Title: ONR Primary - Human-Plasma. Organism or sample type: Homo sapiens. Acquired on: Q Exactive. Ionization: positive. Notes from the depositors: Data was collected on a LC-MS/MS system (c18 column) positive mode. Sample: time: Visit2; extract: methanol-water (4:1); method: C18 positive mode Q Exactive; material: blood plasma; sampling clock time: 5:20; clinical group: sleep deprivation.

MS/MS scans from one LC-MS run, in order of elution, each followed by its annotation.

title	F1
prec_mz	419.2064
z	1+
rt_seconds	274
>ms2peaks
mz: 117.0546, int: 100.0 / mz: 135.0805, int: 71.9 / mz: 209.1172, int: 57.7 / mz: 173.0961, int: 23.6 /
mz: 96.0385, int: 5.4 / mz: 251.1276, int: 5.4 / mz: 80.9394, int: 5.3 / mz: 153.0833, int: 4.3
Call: Likely formula C23H30O7 ([M+H]+, ion C23H31O7+). Class: Benzene and substituted derivatives.
Ranked candidates for C23H30O7 [M+H]+: CC(=O)OCC(O)COc1ccc(C(C)(C)c2ccc(OCC(O)CO)cc2)cc1 (in silico) (0.14) | CC(=O)OC(CO)COc1ccc(C(C)(C)c2ccc(OCC(O)CO)cc2)cc1 (in silico) (0.05) | other (0.81)
Peaks: 117.0546: C5H9O3+ | 135.0805: C9H11O+ | 173.0961: C12H13O+ | 209.1172: C12H17O3+ | 251.1276: C14H19O4+

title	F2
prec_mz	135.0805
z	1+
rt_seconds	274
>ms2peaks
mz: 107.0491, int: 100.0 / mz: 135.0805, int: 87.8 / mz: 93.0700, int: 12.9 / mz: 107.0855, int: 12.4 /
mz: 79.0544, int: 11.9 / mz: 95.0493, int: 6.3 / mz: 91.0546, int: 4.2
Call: Composition C9H11O+; not identified further. Class: Phenol ethers.
Peaks: 79.0544: C6H7+ loss of C3H4O | 91.0546: C7H7+ loss of C2H4O | 93.0700: C7H9+ loss of C2H2O | 95.0493: C6H7O+ loss of C3H4 | 107.0491: C7H7O+ loss of C2H4 | 107.0855: C8H11+ loss of CO | 135.0805: C9H11O+ precursor

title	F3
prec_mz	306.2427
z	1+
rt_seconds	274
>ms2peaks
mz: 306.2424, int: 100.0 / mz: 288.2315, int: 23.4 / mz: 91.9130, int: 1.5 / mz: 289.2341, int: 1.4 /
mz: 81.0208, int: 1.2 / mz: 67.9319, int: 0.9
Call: Composition C19H32NO2+; not identified further.
Peaks: 288.2315: C19H30NO+ loss of H2O | 306.2424: C19H32NO2+ precursor

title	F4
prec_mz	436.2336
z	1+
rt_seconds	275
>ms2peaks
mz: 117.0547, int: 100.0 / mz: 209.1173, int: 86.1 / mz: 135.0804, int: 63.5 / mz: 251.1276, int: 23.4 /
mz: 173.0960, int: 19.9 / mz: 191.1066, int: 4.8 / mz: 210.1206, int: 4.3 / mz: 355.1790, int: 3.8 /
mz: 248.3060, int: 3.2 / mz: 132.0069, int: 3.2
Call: Likely formula C23H30O7 ([M+NH4]+, ion C23H34NO7+). Class: Benzene and substituted derivatives.
Ranked candidates for C23H30O7 [M+NH4]+: CC(=O)OCC(O)COc1ccc(C(C)(C)c2ccc(OCC(O)CO)cc2)cc1 (in silico) (0.20) | CC(=O)OC(CO)COc1ccc(C(C)(C)c2ccc(OCC(O)CO)cc2)cc1 (in silico) (0.04) | other (0.76)
Peaks: 117.0547: C5H9O3+ | 135.0804: C9H11O+ | 173.0960: C12H13O+ | 191.1066: C12H15O2+ | 209.1173: C12H17O3+ | 251.1276: C14H19O4+

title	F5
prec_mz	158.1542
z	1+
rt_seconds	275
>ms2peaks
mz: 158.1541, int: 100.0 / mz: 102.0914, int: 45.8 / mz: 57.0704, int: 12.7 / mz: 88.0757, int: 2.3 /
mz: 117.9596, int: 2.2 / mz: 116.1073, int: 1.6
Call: Likely formula C9H19NO ([M+H]+, ion C9H20NO+).
Peaks: 57.0704: C4H9+ | 88.0757: C4H10NO+ loss of C5H10 | 102.0914: C5H12NO+ loss of C4H8 | 158.1541: C9H20NO+ precursor

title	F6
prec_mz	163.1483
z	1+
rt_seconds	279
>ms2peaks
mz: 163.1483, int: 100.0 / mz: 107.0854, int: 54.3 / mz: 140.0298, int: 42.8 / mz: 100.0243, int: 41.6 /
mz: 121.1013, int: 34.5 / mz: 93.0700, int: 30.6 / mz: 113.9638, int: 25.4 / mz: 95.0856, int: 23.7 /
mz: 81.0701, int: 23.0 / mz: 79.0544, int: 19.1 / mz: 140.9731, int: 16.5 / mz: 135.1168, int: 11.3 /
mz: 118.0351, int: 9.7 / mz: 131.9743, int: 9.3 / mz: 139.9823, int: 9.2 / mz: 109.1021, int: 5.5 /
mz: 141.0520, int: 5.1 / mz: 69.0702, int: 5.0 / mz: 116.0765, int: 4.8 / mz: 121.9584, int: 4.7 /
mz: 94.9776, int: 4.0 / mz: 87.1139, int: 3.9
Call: Composition C12H19+; not identified further.
Peaks: 69.0702: C5H9+ loss of C7H10 | 79.0544: C6H7+ loss of C6H12 | 81.0701: C6H9+ loss of C6H10 | 93.0700: C7H9+ loss of C5H10 | 95.0856: C7H11+ loss of C5H8 | 107.0854: C8H11+ loss of C4H8 | 109.1021: C8H13+ loss of C4H6 | 121.1013: C9H13+ loss of C3H6 | 135.1168: C10H15+ loss of C2H4 | 163.1483: C12H19+ precursor

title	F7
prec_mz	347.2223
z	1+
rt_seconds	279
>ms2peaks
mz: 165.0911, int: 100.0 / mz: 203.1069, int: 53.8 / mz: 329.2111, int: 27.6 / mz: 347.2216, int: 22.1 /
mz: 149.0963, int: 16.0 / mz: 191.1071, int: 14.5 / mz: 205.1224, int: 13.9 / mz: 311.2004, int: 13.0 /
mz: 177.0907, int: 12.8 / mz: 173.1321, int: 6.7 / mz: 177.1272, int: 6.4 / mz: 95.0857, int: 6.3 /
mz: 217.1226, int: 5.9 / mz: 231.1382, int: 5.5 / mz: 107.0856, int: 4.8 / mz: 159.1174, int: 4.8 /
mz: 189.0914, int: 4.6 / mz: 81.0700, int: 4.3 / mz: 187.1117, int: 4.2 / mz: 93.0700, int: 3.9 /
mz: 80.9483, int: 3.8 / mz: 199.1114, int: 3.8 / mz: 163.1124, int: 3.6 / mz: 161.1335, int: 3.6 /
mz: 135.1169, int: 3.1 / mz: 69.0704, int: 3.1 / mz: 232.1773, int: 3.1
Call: Likely formula C21H30O4 ([M+H]+, ion C21H31O4+).
Ranked candidates for C21H30O4 [M+H]+: Cc1c(C)c2c(c(C)c1O)C=CC(C)(CCCC(C)CCC(=O)O)O2 (in silico) (0.13) | other (0.87)
Peaks: 81.0700: C6H9+ | 95.0857: C7H11+ | 107.0856: C8H11+ | 149.0963: C10H13O+ | 159.1174: C12H15+ | 165.0911: C10H13O2+ | 173.1321: C13H17+ | 177.0907: C11H13O2+ | 177.1272: C12H17O+ | 187.1117: C13H15O+ | 189.0914: C12H13O2+ | 191.1071: C12H15O2+ | 203.1069: C13H15O2+ | 205.1224: C13H17O2+ | 217.1226: C14H17O2+ | 231.1382: C15H19O2+ | 311.2004: C21H27O2+ loss of 2 H2O | 329.2111: C21H29O3+ loss of H2O | 347.2216: C21H31O4+ precursor

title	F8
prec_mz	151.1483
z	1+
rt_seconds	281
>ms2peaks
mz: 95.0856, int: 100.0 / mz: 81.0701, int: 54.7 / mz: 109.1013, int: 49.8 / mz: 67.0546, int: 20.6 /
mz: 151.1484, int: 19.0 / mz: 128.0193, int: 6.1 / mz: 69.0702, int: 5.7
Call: Composition C11H19+; not identified further.
Peaks: 67.0546: C5H7+ loss of C6H12 | 69.0702: C5H9+ loss of C6H10 | 81.0701: C6H9+ loss of C5H10 | 95.0856: C7H11+ loss of C4H8 | 109.1013: C8H13+ loss of C3H6 | 151.1484: C11H19+ precursor
